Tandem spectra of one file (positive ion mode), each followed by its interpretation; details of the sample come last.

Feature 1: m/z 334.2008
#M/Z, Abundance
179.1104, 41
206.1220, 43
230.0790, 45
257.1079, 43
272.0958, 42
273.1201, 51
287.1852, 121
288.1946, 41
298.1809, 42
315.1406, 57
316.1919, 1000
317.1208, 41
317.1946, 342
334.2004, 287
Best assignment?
C19H28NO4+; most likely C19H27NO4 as [M+H]+. No structure assigned. Retention 188 s.
Annotated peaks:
- 288.1946 = C18H26NO2+ loss of CH2O2
- 298.1809 = C19H24NO2+ loss of 2 H2O
- 316.1919 = C19H26NO3+ loss of H2O
- 334.2004 = C19H28NO4+ (precursor)
Ranked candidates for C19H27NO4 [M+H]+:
- Drotebanol, COc1ccc2c(c1OC)C13CCN(C)C(C2)C1(O)CCC(O)C3 50%
- Methiosetin, CC(O)C1C(=O)C(=C(O)C2C(C)C=CC3CCCCC32)C(=O)N1C 10%
- not listed 40%

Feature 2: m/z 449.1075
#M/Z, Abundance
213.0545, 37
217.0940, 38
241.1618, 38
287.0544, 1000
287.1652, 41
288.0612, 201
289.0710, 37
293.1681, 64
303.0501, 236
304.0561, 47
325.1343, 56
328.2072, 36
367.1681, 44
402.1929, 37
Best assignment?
Composition C21H21O11+; not identified further. Retention 211 s.
Annotated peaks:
- 287.0544 = C15H11O6+
- 288.0612 = C15H12O6+•
- 303.0501 = C15H11O7+

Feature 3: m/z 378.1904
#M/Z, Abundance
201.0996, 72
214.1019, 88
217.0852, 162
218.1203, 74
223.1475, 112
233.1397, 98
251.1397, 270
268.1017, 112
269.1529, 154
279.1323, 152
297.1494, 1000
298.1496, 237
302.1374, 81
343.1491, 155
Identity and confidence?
Composition C20H28NO6+; not identified further. Retention 226 s.
Annotated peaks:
- 217.0852 = C13H13O3+
- 223.1475 = C17H19+
- 269.1529 = C18H21O2+
- 297.1494 = C19H21O3+ loss of CH7NO3
- 302.1374 = C17H20NO4+ loss of C3H8O2

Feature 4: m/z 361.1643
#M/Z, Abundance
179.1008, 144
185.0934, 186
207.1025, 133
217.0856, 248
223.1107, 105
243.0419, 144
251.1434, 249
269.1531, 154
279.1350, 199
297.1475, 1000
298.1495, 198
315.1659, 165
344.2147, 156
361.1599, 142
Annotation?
Composition C20H25O6+; not identified further. Retention 229 s.
Annotated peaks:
- 217.0856 = C13H13O3+
- 223.1107 = C16H15O+
- 251.1434 = C18H19O+
- 269.1531 = C18H21O2+ loss of C2H4O4
- 297.1475 = C19H21O3+ loss of CH2O2 + H2O
- 361.1599 = C20H25O6+ (precursor)

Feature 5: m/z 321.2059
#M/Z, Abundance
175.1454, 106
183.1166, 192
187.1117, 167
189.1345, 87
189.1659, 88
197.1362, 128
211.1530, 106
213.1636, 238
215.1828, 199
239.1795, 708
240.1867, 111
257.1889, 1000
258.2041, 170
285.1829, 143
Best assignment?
Composition C19H29O4+; not identified further. Retention 267 s.
Annotated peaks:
- 187.1117 = C13H15O+
- 213.1636 = C16H21+
- 239.1795 = C18H23+ loss of CH6O4
- 240.1867 = C18H24+•
- 257.1889 = C18H25O+ loss of CH2O2 + H2O

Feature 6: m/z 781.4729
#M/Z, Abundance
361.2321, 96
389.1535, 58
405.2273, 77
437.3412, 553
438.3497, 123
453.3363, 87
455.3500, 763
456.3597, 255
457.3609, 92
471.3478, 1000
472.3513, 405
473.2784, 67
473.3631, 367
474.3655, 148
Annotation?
C42H69O13+; most likely C42H68O13 as [M+H]+. No structure assigned. Retention 279 s.
Annotated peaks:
- 389.1535 = C28H21O2+
- 405.2273 = C23H33O6+
- 437.3412 = C30H45O2+
- 438.3497 = C30H46O2+•
- 453.3363 = C30H45O3+
- 455.3500 = C30H47O3+
- 456.3597 = C30H48O3+•
- 471.3478 = C30H47O4+
- 473.3631 = C30H49O4+

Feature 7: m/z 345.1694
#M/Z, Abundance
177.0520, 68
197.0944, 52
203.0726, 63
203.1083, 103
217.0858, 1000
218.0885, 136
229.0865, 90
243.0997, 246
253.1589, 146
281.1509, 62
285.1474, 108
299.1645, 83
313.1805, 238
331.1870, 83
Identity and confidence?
C20H25O5+; most likely C20H24O5 as [M+H]+. No structure assigned. Likely class: Prenol lipids. Retention 292 s.
Annotated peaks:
- 217.0858 = C13H13O3+
- 229.0865 = C14H13O3+
- 253.1589 = C18H21O+ loss of C2H4O4
- 285.1474 = C18H21O3+ loss of C2H4O2
- 299.1645 = C19H23O3+ loss of CH2O2
Ranked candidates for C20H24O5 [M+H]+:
- CC(C(=O)O)c1ccc2c(c1)C(=O)CC1C(C)(C(=O)O)CCCC21C (in silico) 14%
- CC1(C(=O)O)CCCC2(C)C3=C(CCC12)C(=O)C1=C(CC3)C(=O)OC1 5%
- not listed 81%

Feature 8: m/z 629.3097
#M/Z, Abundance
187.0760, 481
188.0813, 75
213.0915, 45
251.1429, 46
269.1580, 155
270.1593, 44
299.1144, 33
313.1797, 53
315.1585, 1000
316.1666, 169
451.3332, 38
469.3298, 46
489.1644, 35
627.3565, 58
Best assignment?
Composition C38H45O8+; not identified further. Retention 300 s.
Annotated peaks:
- 187.0760 = C12H11O2+
- 213.0915 = C14H13O2+
- 251.1429 = C18H19O+
- 269.1580 = C11H25O7+
- 313.1797 = C20H25O3+
- 315.1585 = C19H23O4+
- 316.1666 = C19H24O4+•

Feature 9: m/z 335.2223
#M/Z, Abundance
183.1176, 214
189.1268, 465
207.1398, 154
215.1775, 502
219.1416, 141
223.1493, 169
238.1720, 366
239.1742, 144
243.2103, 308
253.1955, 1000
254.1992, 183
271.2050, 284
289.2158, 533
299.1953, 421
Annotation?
Composition C20H31O4+; not identified further. Retention 331 s.
Annotated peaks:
- 183.1176 = C14H15+
- 189.1268 = C13H17O+
- 238.1720 = C18H22+•
- 243.2103 = C18H27+ loss of C2H4O4
- 253.1955 = C19H25+ loss of CH6O4
- 271.2050 = C19H27O+ loss of CH2O2 + H2O
- 289.2158 = C19H29O2+ loss of CH2O2

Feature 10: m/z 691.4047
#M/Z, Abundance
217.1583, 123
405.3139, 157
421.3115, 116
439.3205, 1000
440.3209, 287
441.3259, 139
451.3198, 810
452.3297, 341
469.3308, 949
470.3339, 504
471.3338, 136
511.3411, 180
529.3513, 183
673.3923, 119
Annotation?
Composition C38H59O11+; not identified further. Retention 341 s.
Annotated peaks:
- 217.1583 = C15H21O+
- 405.3139 = C29H41O+
- 421.3115 = C29H41O2+
- 439.3205 = C29H43O3+
- 451.3198 = C30H43O3+
- 452.3297 = C30H44O3+•
- 469.3308 = C30H45O4+
- 511.3411 = C32H47O5+
- 529.3513 = C32H49O6+
- 673.3923 = C38H57O10+ loss of H2O

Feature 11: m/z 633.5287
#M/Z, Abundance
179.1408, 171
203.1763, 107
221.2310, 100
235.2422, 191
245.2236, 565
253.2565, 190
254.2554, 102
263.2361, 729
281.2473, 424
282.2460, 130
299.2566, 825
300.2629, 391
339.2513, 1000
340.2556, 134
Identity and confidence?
Composition C36H73O8+; not identified further. Likely class: Fatty Acyls. Retention 375 s.
Annotated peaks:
- 235.2422 = C17H31+
- 263.2361 = C18H31O+
- 281.2473 = C18H33O2+
- 299.2566 = C18H35O3+
- 339.2513 = C20H35O4+

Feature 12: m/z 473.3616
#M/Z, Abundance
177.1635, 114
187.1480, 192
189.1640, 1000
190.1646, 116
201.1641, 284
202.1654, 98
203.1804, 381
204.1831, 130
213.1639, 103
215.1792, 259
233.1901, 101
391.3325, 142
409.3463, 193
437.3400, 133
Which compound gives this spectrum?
C30H49O4+; most likely C30H48O4 as [M+H]+. No structure assigned. Retention 397 s.
Annotated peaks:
- 177.1635 = C13H21+
- 187.1480 = C14H19+
- 189.1640 = C14H21+
- 201.1641 = C15H21+
- 213.1639 = C16H21+
- 215.1792 = C16H23+
- 233.1901 = C16H25O+
- 409.3463 = C29H45O+ loss of CH2O2 + H2O
- 437.3400 = C30H45O2+ loss of 2 H2O

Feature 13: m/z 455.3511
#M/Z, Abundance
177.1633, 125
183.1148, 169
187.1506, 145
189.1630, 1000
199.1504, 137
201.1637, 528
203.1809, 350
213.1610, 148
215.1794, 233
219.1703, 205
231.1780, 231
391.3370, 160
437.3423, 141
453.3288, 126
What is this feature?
Composition C30H47O3+; not identified further. Retention 398 s.
Annotated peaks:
- 177.1633 = C13H21+
- 189.1630 = C14H21+
- 201.1637 = C15H21+
- 215.1794 = C16H23+
- 391.3370 = C29H43+ loss of CH2O2 + H2O
- 437.3423 = C30H45O2+ loss of H2O

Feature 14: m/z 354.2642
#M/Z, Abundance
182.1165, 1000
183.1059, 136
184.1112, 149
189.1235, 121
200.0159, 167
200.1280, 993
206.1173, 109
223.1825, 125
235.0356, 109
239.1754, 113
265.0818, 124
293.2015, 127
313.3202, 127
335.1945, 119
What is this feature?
Composition C20H36NO4+; not identified further. Retention 399 s.
Annotated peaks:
- 182.1165 = C10H16NO2+
- 184.1112 = C13H14N+
- 200.1280 = C10H18NO3+

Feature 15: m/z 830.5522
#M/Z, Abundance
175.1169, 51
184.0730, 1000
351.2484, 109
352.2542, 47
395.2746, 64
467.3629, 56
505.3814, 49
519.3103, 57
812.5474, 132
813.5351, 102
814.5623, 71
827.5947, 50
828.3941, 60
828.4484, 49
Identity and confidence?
Composition C44H81NO11P+; not identified further. Retention 421 s.
Annotated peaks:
- 184.0730 = C5H15NO4P+
- 395.2746 = C30H35+
- 467.3629 = C28H52O3P+
- 505.3814 = C31H54O3P+

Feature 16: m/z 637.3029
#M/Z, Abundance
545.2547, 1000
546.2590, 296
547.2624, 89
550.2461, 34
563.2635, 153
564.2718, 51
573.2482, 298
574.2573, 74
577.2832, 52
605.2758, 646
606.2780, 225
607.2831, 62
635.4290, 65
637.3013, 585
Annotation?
C37H41N4O6+; most likely C37H40N4O6 as [M+H]+. No structure assigned. Retention 544 s.
Annotated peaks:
- 545.2547 = C34H33N4O3+ loss of C3H8O3
- 563.2635 = C34H35N4O4+ loss of C3H6O2
- 564.2718 = C36H38NO5+ loss of CH3N3O
- 573.2482 = C35H33N4O4+ loss of C2H8O2
- 577.2832 = C35H37N4O4+ loss of C2H4O2
- 605.2758 = C36H37N4O5+ loss of CH4O
- 637.3013 = C37H41N4O6+ (precursor)
Ranked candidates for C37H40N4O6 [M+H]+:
- C=Cc1c(C)c2cc3[nH]c(cc4nc(c(CC(=O)OC)c5nc(cc1[nH]2)C(C)=C5C(=O)OC)C(CCC(=O)OC)C4C)c(C)c3C=C 33%
- C=Cc1cc2cc3[nH]c(cc4nc(cc5nc(cc1[nH]2)C(C)=C5CCC(=O)OC)C(CCC(=O)OC)=C4C)c(C)c3CCC(=O)OC 3%
- not listed 64%

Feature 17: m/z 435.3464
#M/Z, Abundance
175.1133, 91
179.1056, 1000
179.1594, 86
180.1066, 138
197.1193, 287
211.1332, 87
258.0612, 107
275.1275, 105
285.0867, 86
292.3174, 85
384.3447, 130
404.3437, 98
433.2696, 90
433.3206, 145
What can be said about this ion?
Composition C27H47O4+; not identified further. Retention 579 s.
Annotated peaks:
- 179.1056 = C11H15O2+
- 211.1332 = C12H19O3+

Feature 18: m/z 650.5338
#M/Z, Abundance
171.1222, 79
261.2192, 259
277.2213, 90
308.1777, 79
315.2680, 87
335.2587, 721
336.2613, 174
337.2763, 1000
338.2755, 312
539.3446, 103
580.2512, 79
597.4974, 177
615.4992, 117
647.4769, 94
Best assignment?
Composition C39H72NO6+; not identified further. Retention 597 s.
Annotated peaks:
- 315.2680 = C22H35O+
- 335.2587 = C21H35O3+
- 337.2763 = C24H35N+•
- 615.4992 = C39H67O5+ loss of H2O + NH3

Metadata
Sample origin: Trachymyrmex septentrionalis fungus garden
Mass spectrometer: maXis
Material: fungus garden
Extract: dichloromethane/methanol
Method: C18 reversed phase, ESI, maXis Q-TOF
Study: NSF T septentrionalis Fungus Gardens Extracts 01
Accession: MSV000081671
